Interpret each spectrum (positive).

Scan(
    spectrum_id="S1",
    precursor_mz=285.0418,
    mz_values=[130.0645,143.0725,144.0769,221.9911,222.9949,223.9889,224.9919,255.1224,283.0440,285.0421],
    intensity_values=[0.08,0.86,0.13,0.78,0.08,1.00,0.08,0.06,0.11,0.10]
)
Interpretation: No annotation. Retention time: 5.9 min.

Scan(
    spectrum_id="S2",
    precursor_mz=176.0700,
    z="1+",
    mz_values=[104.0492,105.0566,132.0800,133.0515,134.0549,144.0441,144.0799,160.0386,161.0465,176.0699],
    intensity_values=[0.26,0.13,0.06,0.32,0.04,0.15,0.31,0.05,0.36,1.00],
    assignment=["C7H6N+","C7H7N+•","C9H10N+","C8H7NO+•","","C9H6NO+","","C9H6NO2+","C9H7NO2+•","C10H10NO2+ precursor"]
)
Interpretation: Composition C10H10NO2+; not identified further. Possibly formed in the source. Estimated probability 1.00. Retention time: 6.1 min.

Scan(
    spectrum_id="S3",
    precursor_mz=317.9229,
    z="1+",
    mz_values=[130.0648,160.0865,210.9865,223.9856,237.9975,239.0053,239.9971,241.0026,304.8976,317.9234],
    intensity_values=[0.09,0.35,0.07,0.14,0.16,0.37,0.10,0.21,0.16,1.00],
    assignment=["C9H8N+","C9H10N3+","C8H8BrN2+","","C9H9BrN3+","C9H10BrN3+•","","","","C9H10Br2N3+ precursor"]
)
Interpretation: C9H10Br2N3+; most likely C9H9Br2N3 as [M+H]+. No structure assigned. Estimated probability 0.97. Retention time: 6.2 min.

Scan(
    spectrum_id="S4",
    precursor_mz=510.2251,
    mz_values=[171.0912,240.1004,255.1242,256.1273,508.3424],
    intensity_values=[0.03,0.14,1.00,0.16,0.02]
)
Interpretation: Not annotated. Retention time: 6.2 min.

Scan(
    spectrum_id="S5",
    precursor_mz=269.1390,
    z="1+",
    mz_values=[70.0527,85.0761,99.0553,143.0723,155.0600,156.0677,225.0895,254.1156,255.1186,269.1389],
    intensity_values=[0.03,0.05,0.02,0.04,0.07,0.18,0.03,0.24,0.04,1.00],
    assignment=["","C4H9N2+","C4H7N2O+","C10H9N+•","C10H7N2+","C10H8N2+•","C13H11N3O+•","C14H14N4O+•","","C15H17N4O+ precursor"]
)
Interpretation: C15H17N4O+; most likely C15H16N4O as [M+H]+. No structure assigned. Estimated probability 0.97. Retention time: 6.4 min.

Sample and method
Sample origin: Smenospongia (sponge)
Study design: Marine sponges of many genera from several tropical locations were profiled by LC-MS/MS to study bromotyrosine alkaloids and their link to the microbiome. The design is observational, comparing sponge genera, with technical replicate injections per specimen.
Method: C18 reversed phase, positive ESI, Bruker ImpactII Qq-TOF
Material: frozen sponge tissue
Setting: Florida Keys
Extract: dichloromethane-methanol (1:1)
Data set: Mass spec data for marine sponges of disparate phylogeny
Keywords: Marine sponge, Natural products
